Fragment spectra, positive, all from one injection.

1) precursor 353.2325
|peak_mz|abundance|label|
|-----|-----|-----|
|299.2011|999|C20H27O2+ loss of 3 H2O|
|253.1955|392|C19H25+|
|208.0610|345||
|317.2110|300|C20H29O3+ loss of 2 H2O|
|114.0667|295||
|271.2062|194|C19H27O+ loss of CH6O4|
|281.1904|192|C20H25O+ loss of H8O4|
|81.0706|182|C6H9+|
|107.0861|179|C8H11+|
|145.1016|166|C11H13+|
Assignment: Likely formula C20H32O5 ([M+H]+, ion C20H33O5+). Eluted at 11.2 min.

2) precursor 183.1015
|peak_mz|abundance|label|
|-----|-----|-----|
|113.0601|999|C6H9O2+ loss of C4H6O|
|137.0963|761|C9H13O+ loss of CH2O2|
|109.1016|532|C8H13+ loss of C2H2O3|
|165.0913|433|C10H13O2+ loss of H2O|
|123.0808|373|C8H11O+ loss of C2H4O2|
|95.0861|363|C7H11+ loss of C3H4O3|
|119.0859|357|C9H11+ loss of CH2O2 + H2O|
|81.0706|213|C6H9+|
|139.0756|200|C8H11O2+ loss of C2H4O|
|109.0653|178|C7H9O+ loss of C3H6O2|
Assignment: Composition C10H15O3+; not identified further. Eluted at 11.1 min.

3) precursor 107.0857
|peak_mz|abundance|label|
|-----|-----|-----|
|79.0549|999|C6H7+ loss of C2H4|
|91.0548|380|C7H7+ loss of CH4|
|107.0860|366|C8H11+ precursor|
|105.0704|147||
|95.0497|62||
|81.0705|32||
|65.0394|31||
|89.0604|30||
|67.0551|28||
|105.0455|28||
Assignment: Best ion formula, uncertain: C8H11+. Eluted at 11.2 min.

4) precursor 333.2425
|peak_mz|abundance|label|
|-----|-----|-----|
|297.2216|999|C21H29O+ loss of 2 H2O|
|255.2111|719|C19H27+ loss of C2H6O3|
|107.0860|618|C8H11+|
|81.0706|491|C6H9+|
|121.1015|488|C9H13+|
|279.2112|414|C21H27+ loss of 3 H2O|
|147.1171|404|C11H15+|
|161.1327|402|C12H17+|
|159.1171|386|C12H15+|
|145.1014|360|C11H13+|
Assignment: Likely formula C21H32O3 ([M+H]+, ion C21H33O3+). Eluted at 11.2 min.
Chance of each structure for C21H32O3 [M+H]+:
  11alpha-Hydroxy-5beta-pregnane-3,20-dione, CC(=O)C1CCC2C3CCC4CC(=O)CCC4(C)C3C(O)CC12C (30%)
  CC(=O)C1CCC2C3CCC4CC(O)CCC4(C)C3C3OC3C12C (13%)
  12-hydroxypregnane-3,20-dione, CC(=O)C1CCC2C3CCC4CC(=O)CCC4(C)C3CC(O)C12C (5%)
  5beta-dihydrodeoxycorticosterone, CC12CCC(=O)CC1CCC1C2CCC2(C)C(C(=O)CO)CCC12 (3%)
  none of these (49%)

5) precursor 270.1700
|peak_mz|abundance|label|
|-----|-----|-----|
|76.0400|999|C2H6NO2+|
|135.1170|713|C10H15+|
|177.1276|618|C12H17O+ loss of C2H7NO3|
|149.1327|580|C11H17+|
|153.1276|308|C10H17O+|
|133.1015|302|C10H13+|
|93.0704|258|C7H9+|
|107.0860|228|C8H11+|
|252.1598|195|C14H22NO3+ loss of H2O|
|206.1543|137|C13H20NO+ loss of CH2O2 + H2O|
Assignment: Likely formula C14H23NO4 ([M+H]+, ion C14H24NO4+). Class: Carboxylic acids and derivatives. Eluted at 11.3 min.
Chance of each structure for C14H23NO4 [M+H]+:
  CCCCCC1C(=O)CCC1CC(=O)NCC(=O)O (in silico) (12%)
  none of these (88%)

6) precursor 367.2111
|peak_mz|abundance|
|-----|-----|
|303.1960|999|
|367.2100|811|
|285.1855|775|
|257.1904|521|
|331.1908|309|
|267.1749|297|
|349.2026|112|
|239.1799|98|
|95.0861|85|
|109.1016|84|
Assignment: Unknown. Eluted at 11.3 min.

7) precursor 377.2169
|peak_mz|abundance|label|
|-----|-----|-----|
|189.1122|999|C9H17O4+|
|125.0963|543|C8H13O+|
|171.1016|519|C9H15O3+|
|97.1016|293|C7H13+|
|143.1068|77|C8H15O2+|
|107.0859|76|C8H11+|
|83.0861|72|C6H11+|
|153.0912|65|C9H13O2+|
|135.0806|51|C9H11O+|
|55.0550|42|C4H7+|
Assignment: Composition C18H33O8+; not identified further. Class: Fatty Acyls. Eluted at 11.2 min.

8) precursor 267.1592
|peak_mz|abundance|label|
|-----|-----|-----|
|249.1490|999|C15H21O3+ loss of H2O|
|209.1177|684|C12H17O3+ loss of C3H6O|
|249.1126|563||
|203.1438|387|C14H19O+ loss of CH2O2 + H2O|
|267.1585|382|C15H23O4+ precursor|
|231.1379|317|C15H19O2+ loss of 2 H2O|
|123.0809|281|C8H11O+|
|231.1022|235||
|191.1069|198|C12H15O2+ loss of C3H8O2|
|133.1015|185|C10H13+|
Assignment: Composition C15H23O4+; not identified further. Eluted at 11.3 min.
Chance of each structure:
  Dihydroartemisinin, CC1CCC2C(C)C(O)OC3OC4(C)CCC1C32OO4 as [M+H-H2O]+ (5%)
  CC1=COC2OC3(C)CCC4C(C)CCC1C24OO3 as [M+H]+ (5%)
  none of these (90%)

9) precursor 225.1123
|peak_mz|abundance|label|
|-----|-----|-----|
|113.0601|999|C6H9O2+|
|165.0913|931|C10H13O2+ loss of C2H4O2|
|161.0963|689|C11H13O+ loss of CH2O2 + H2O|
|189.0914|651|C12H13O2+ loss of 2 H2O|
|207.1014|610|C12H15O3+ loss of H2O|
|179.1066|600|C11H15O2+ loss of CH2O2|
|207.1380|526||
|123.0808|498|C8H11O+|
|111.0445|474|C6H7O2+|
|137.0964|449|C9H13O+ loss of C3H4O3|
Assignment: Composition C12H17O4+; not identified further. Eluted at 11.2 min.

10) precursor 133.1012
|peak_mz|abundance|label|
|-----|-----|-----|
|133.1014|999|C10H13+ precursor|
|105.0704|388|C8H9+ loss of C2H4|
|91.0550|145|C7H7+ loss of C3H6|
|73.0656|103||
|131.0861|31||
|87.0446|31||
|59.0501|25||
|93.0706|23|C7H9+ loss of C3H4|
|115.0549|22||
|79.0548|21|C6H7+ loss of C4H6|
Assignment: Composition C10H13+; not identified further. Eluted at 11.3 min.

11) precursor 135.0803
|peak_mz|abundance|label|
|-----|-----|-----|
|135.0807|999|C9H11O+ precursor|
|107.0496|679|C7H7O+ loss of C2H4|
|73.0656|508||
|79.0549|507|C6H7+ loss of C3H4O|
|107.0860|478|C8H11+ loss of CO|
|93.0705|240|C7H9+ loss of C2H2O|
|95.0497|221|C6H7O+ loss of C3H4|
|117.0702|215|C9H9+ loss of H2O|
|91.0548|175|C7H7+ loss of C2H4O|
|118.0735|132||
Assignment: Composition C9H11O+; not identified further. Eluted at 11.2 min.

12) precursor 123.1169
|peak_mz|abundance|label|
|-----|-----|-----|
|81.0706|999|C6H9+ loss of C3H6|
|79.0549|656|C6H7+ loss of C3H8|
|95.0497|568||
|95.0861|472|C7H11+ loss of C2H4|
|67.0551|455|C5H7+ loss of C4H8|
|123.1171|372|C9H15+ precursor|
|105.0340|88||
|79.0186|67||
|93.0706|62|C7H9+ loss of C2H6|
|55.0552|54|C4H7+ loss of C5H8|
Assignment: Composition C9H15+; not identified further. May be an in-source fragment. Eluted at 11.1 min.

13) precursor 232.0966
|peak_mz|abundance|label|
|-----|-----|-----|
|186.0917|999|C12H12NO+ loss of CH2O2|
|204.1024|597|C12H14NO2+ loss of CO|
|232.0970|225|C13H14NO3+ precursor|
|186.1306|88||
|86.0971|62||
|131.0495|57|C9H7O+|
|214.0506|53||
|91.0548|43|C7H7+|
|103.0547|40||
|132.1023|37||
Assignment: Composition C13H14NO3+; not identified further. Eluted at 11.1 min.

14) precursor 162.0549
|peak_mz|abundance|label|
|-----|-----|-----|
|118.0655|999|C8H8N+ loss of CO2|
|162.0551|679|C9H8NO2+ precursor|
|144.0446|131|C9H6NO+ loss of H2O|
|116.0499|55|C8H6N+ loss of CH2O2|
|91.0548|35|C7H7+ loss of C2HNO2|
|134.0601|25|C8H8NO+ loss of CO|
|119.0689|20||
|118.0297|11||
Assignment: [M+H]+, C9H7NO2, O=C(O)c1c[nH]c2ccccc12, Indole-3-carboxylic acid [level 2]. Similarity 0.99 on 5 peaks. Eluted at 11.1 min.

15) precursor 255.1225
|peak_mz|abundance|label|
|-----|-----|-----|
|111.0445|999|C6H7O2+|
|167.1069|422|C10H15O2+ loss of C3H4O3|
|121.1015|204|C9H13+|
|209.1131|167||
|109.0653|163|C7H9O+|
|95.0861|162|C7H11+|
|139.1120|160|C9H15O+|
|191.1070|145|C12H15O2+ loss of CH2O2 + H2O|
|123.0809|139|C8H11O+|
|149.0964|139|C10H13O+|
Assignment: Likely formula C13H18O5 ([M+H]+, ion C13H19O5+). Eluted at 11.1 min.
Chance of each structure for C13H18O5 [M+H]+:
  CC(=O)C(CC(=O)O)C1=C(O)CC(C)(C)CC1=O (12%)
  none of these (88%)

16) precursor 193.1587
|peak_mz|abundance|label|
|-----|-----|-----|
|133.1014|999|C10H13+ loss of C3H8O|
|175.1484|879|C13H19+ loss of H2O|
|135.1171|542|C10H15+ loss of C3H6O|
|119.0859|424|C9H11+ loss of C4H10O|
|193.1592|267|C13H21O+ precursor|
|69.0707|259|C5H9+|
|95.0861|215|C7H11+ loss of C6H10O|
|147.1170|149|C11H15+ loss of C2H6O|
|107.0860|128|C8H11+ loss of C5H10O|
|105.0704|124|C8H9+ loss of C5H12O|
Assignment: Likely formula C13H20O ([M+H]+, ion C13H21O+). Eluted at 11.3 min.
Chance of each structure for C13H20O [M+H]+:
  Ionone, CC(=O)C=CC1C(C)=CCCC1(C)C (5%)
  1-(3-methyl-6-prop-1-en-2-ylcyclohex-2-en-1-yl)propan-2-one, C=C(C)C1CCC(C)=CC1CC(C)=O (5%)
  pseudoionone, CC(=O)C=CC=C(C)CCC=C(C)C (4%)
  none of these (86%)

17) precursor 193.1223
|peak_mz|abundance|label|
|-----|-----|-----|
|133.1014|999|C10H13+ loss of C2H4O2|
|69.0707|703|C5H9+|
|193.1228|546|C12H17O2+ precursor|
|175.1483|490||
|147.1170|428|C11H15+ loss of CH2O2|
|175.1129|397|C12H15O+ loss of H2O|
|119.0859|308|C9H11+ loss of C3H6O2|
|151.1120|294|C10H15O+ loss of C2H2O|
|135.1171|290|C10H15+ loss of C2H2O2|
|105.0704|233|C8H9+ loss of C4H8O2|
Assignment: Composition C12H17O2+; not identified further. Eluted at 11.3 min.

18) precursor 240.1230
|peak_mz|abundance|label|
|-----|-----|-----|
|194.1179|999|C11H16NO2+ loss of CH2O2|
|240.1232|989|C12H18NO4+ precursor|
|86.0971|292|C5H12N+|
|84.0815|213|C5H10N+|
|194.0801|149||
|150.0916|141|C9H12NO+ loss of C3H6O3|
|126.0553|102|C6H8NO2+|
|123.1172|102|C9H15+|
|69.0707|71|C5H9+|
|111.0445|66|C6H7O2+|
Assignment: Likely formula C12H17NO4 ([M+H]+, ion C12H18NO4+). Class: Carboxylic acids and derivatives. Eluted at 11.2 min.

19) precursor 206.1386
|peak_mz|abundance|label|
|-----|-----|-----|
|189.1124|999|C9H17O4+ loss of NH3|
|125.0964|709|C8H13O+ loss of CH7NO3|
|171.1018|480|C9H15O3+ loss of H2O + NH3|
|97.1017|394|C7H13+|
|143.1069|114|C8H15O2+ loss of CH5NO2|
|107.0860|88|C8H11+ loss of CH9NO4|
|83.0862|86|C6H11+|
|153.0913|73|C9H13O2+ loss of 2 H2O + NH3|
|135.0807|62|C9H11O+ loss of H9NO3|
|55.0551|46|C4H7+|
Assignment: Likely formula C9H16O4 ([M+NH4]+, ion C9H20NO4+). Eluted at 11.2 min.
Chance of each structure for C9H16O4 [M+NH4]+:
  Azelaic acid, O=C(O)CCCCCCCC(=O)O (28%)
  none of these (72%)

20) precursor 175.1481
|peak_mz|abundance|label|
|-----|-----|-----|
|69.0707|999|C5H9+|
|175.1485|673|C13H19+ precursor|
|133.1015|637|C10H13+ loss of C3H6|
|111.1173|372|C8H15+ loss of C5H4|
|119.0859|307|C9H11+ loss of C4H8|
|139.1120|182||
|81.0707|132|C6H9+ loss of C7H10|
|95.0862|126|C7H11+ loss of C6H8|
|105.0704|101|C8H9+ loss of C5H10|
|121.1016|75|C9H13+ loss of C4H6|
Assignment: Composition C13H19+; not identified further. Eluted at 11.3 min.

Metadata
Organism or sample type: Mus musculus
Instrument: Q-Exactive
Study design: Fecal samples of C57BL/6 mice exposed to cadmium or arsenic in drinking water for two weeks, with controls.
Sample: strain: C57BL/6; time: 2 weeks exposure; medium: drinking water; method: nanoLC Q-Exactive positive DDA; material: feces
Dataset: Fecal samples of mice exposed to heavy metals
